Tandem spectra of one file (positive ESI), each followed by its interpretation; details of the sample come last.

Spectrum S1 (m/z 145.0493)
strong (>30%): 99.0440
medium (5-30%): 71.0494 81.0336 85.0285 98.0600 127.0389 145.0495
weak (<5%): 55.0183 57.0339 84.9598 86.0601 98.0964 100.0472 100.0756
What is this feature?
Ion formula C6H9O4+; adduct and structure open. Confidence 1.00. It comes off at 1.6 min.
Assigned peaks: m/z 145.0495 C6H9O4+ precursor; m/z 127.0389 C6H7O3+ (H2O lost); m/z 99.0440 C5H7O2+ (CH2O2 lost); m/z 85.0285 C4H5O2+ (C2H4O2 lost); m/z 81.0336 C5H5O+ (CH2O2 + H2O lost); m/z 71.0494 C4H7O+ (C2H2O3 lost)

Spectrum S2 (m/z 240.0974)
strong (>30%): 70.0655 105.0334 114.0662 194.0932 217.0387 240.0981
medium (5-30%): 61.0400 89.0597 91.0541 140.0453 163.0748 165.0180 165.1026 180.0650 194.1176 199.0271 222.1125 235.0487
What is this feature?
Ion formula C10H14N3O4+; adduct and structure open. Confidence 0.99. It comes off at 1.6 min.
Assigned peaks: m/z 240.0981 C10H14N3O4+ precursor; m/z 194.0932 C9H12N3O2+ (CH2O2 lost); m/z 180.0650 C9H10NO3+ (CH4N2O lost); m/z 165.1026 C9H13N2O+ (CHNO3 lost); m/z 165.0180 C8H5O4+ (C2H9N3 lost); m/z 140.0453 C5H6N3O2+; m/z 114.0662 C4H8N3O+; m/z 105.0334 C7H5O+; m/z 91.0541 C7H7+; m/z 89.0597 C4H9O2+; m/z 70.0655 C4H8N+

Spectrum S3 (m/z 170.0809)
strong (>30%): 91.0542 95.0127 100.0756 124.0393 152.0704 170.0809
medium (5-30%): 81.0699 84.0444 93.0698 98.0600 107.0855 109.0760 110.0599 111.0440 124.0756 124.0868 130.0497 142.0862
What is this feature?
Ion formula C8H12NO3+; adduct and structure open. Confidence 1.00. It comes off at 1.6 min.
Assigned peaks: m/z 170.0809 C8H12NO3+ precursor; m/z 152.0704 C8H10NO2+ (H2O lost); m/z 142.0862 C7H12NO2+ (CO lost); m/z 130.0497 C5H8NO3+ (C3H4 lost); m/z 124.0756 C7H10NO+ (CH2O2 lost); m/z 124.0393 C6H6NO2+ (C2H6O lost); m/z 111.0440 C6H7O2+ (C2H5NO lost); m/z 110.0599 C6H8NO+ (C2H4O2 lost); m/z 100.0756 C5H10NO+ (C3H2O2 lost); m/z 98.0600 C5H8NO+ (C3H4O2 lost); m/z 95.0127 C5H3O2+ (C3H9NO lost); m/z 93.0698 C7H9+ (CH3NO3 lost); m/z 91.0542 C7H7+ (CH5NO3 lost); m/z 84.0444 C4H6NO+ (C4H6O2 lost); m/z 81.0699 C6H9+ (C2H3NO3 lost)

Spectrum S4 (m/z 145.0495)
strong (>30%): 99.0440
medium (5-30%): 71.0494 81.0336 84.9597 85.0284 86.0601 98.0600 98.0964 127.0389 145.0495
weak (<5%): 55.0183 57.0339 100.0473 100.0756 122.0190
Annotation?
Ion formula C6H9O4+; adduct and structure open. Confidence 1.00. It comes off at 2.1 min.
Assigned peaks: m/z 145.0495 C6H9O4+ precursor; m/z 127.0389 C6H7O3+ (H2O lost); m/z 99.0440 C5H7O2+ (CH2O2 lost); m/z 85.0284 C4H5O2+ (C2H4O2 lost); m/z 81.0336 C5H5O+ (CH2O2 + H2O lost); m/z 71.0494 C4H7O+ (C2H2O3 lost)

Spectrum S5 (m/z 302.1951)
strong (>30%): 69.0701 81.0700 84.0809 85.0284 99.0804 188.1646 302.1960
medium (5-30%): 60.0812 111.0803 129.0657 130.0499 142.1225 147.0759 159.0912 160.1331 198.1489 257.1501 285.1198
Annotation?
[M+H]+ of CAR 8:1;O, C15H27NO5 (rule-based lipid annotation). It comes off at 2.6 min.
Assigned peaks: m/z 302.1960 C15H28NO5+ precursor; m/z 198.1489 C11H20NO2+; m/z 188.1646 C10H22NO2+; m/z 160.1331 C8H18NO2+; m/z 142.1225 C8H16NO+; m/z 130.0499 C5H8NO3+; m/z 111.0803 C7H11O+; m/z 99.0804 C6H11O+; m/z 85.0284 C4H5O2+; m/z 84.0809 C5H10N+; m/z 81.0700 C6H9+; m/z 69.0701 C5H9+; m/z 60.0812 C3H10N+

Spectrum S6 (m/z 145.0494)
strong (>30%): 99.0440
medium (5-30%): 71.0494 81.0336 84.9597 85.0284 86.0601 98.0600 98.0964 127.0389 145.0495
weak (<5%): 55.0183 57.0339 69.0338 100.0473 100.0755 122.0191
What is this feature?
Ion formula C6H9O4+; adduct and structure open. Confidence 1.00. It comes off at 2.6 min.
Assigned peaks: m/z 145.0495 C6H9O4+ precursor; m/z 127.0389 C6H7O3+ (H2O lost); m/z 99.0440 C5H7O2+ (CH2O2 lost); m/z 85.0284 C4H5O2+ (C2H4O2 lost); m/z 81.0336 C5H5O+ (CH2O2 + H2O lost); m/z 71.0494 C4H7O+ (C2H2O3 lost)

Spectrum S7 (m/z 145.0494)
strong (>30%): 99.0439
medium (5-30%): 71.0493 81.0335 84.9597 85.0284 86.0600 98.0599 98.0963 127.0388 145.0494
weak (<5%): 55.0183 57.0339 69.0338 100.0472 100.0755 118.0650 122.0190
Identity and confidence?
Ion formula C6H9O4+; adduct and structure open. Confidence 1.00. It comes off at 3.1 min.
Assigned peaks: m/z 145.0494 C6H9O4+ precursor; m/z 127.0388 C6H7O3+ (H2O lost); m/z 99.0439 C5H7O2+ (CH2O2 lost); m/z 85.0284 C4H5O2+ (C2H4O2 lost); m/z 81.0335 C5H5O+ (CH2O2 + H2O lost); m/z 71.0493 C4H7O+ (C2H2O3 lost)

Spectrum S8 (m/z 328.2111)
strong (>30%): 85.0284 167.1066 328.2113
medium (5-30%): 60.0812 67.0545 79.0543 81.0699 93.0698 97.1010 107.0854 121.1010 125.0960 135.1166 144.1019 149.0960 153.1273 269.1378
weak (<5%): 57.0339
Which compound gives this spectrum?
Lipid: CAR 10:2;O (C17H29NO5, [M+H]+). It comes off at 3.3 min.
Assigned peaks: m/z 328.2113 C17H30NO5+ precursor; m/z 269.1378 C14H21O5+ (C3H9N lost); m/z 167.1066 C10H15O2+; m/z 153.1273 C10H17O+; m/z 149.0960 C10H13O+; m/z 144.1019 C7H14NO2+; m/z 135.1166 C10H15+; m/z 125.0960 C8H13O+; m/z 121.1010 C9H13+; m/z 107.0854 C8H11+; m/z 97.1010 C7H13+; m/z 93.0698 C7H9+; m/z 85.0284 C4H5O2+; m/z 81.0699 C6H9+; m/z 79.0543 C6H7+; m/z 67.0545 C5H7+; m/z 60.0812 C3H10N+; m/z 57.0339 C3H5O+

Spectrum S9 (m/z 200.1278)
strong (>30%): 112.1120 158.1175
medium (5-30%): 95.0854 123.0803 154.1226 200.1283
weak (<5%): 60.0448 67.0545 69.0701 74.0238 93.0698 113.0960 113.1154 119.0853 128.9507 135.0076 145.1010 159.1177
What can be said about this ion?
Ion C10H18NO3+, likely [M+H]+ of C10H17NO3; structure open. Likely class: Carboxylic acids and derivatives. Confidence 0.79. It comes off at 3.3 min.
Assigned peaks: m/z 200.1283 C10H18NO3+ precursor; m/z 158.1175 C8H16NO2+ (C2H2O lost); m/z 154.1226 C9H16NO+ (CH2O2 lost); m/z 123.0803 C8H11O+ (C2H7NO2 lost); m/z 112.1120 C7H14N+ (C3H4O3 lost); m/z 95.0854 C7H11+; m/z 93.0698 C7H9+; m/z 60.0448 C2H6NO+

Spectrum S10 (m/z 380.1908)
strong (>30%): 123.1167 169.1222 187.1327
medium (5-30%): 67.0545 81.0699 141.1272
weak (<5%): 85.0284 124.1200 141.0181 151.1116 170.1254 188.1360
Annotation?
Ion C16H30NO9+, likely [M+NH4]+ of C16H26O9; structure open. Confidence 0.95. It comes off at 3.4 min.
Assigned peaks: m/z 187.1327 C10H19O3+; m/z 169.1222 C10H17O2+; m/z 151.1116 C10H15O+; m/z 141.1272 C9H17O+; m/z 123.1167 C9H15+; m/z 81.0699 C6H9+; m/z 67.0545 C5H7+

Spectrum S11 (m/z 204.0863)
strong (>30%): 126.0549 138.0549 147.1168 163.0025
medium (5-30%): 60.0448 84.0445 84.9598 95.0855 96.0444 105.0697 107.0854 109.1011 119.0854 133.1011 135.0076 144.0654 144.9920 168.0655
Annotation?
Ion formula C8H14NO5+; adduct and structure open. Likely class: Organooxygen compounds. Confidence 1.00. It comes off at 3.5 min.
Assigned peaks: m/z 168.0655 C8H10NO3+ (2 H2O lost); m/z 144.0654 C6H10NO3+ (C2H4O2 lost); m/z 138.0549 C7H8NO2+ (CH6O3 lost); m/z 126.0549 C6H8NO2+ (C2H6O3 lost); m/z 96.0444 C5H6NO+; m/z 95.0855 C7H11+; m/z 84.0445 C4H6NO+; m/z 60.0448 C2H6NO+

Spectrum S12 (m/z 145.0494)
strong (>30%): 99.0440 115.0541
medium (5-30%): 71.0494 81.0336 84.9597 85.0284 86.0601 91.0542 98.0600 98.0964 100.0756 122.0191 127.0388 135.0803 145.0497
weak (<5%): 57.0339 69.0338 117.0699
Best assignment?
Ion formula C6H9O4+; adduct and structure open. Confidence 1.00. It comes off at 3.6 min.
Assigned peaks: m/z 145.0497 C6H9O4+ precursor; m/z 127.0388 C6H7O3+ (H2O lost); m/z 99.0440 C5H7O2+ (CH2O2 lost); m/z 85.0284 C4H5O2+ (C2H4O2 lost); m/z 81.0336 C5H5O+ (CH2O2 + H2O lost); m/z 71.0494 C4H7O+ (C2H2O3 lost)

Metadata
Sample origin: Homo sapiens
Instrument: Q Exactive
Material: urine
Clinical group: type 1 diabetes, overweight
Method: C18 RP-UHPLC, positive mode, Q Exactive
Title: IIN - Seed Urine Data
Accession: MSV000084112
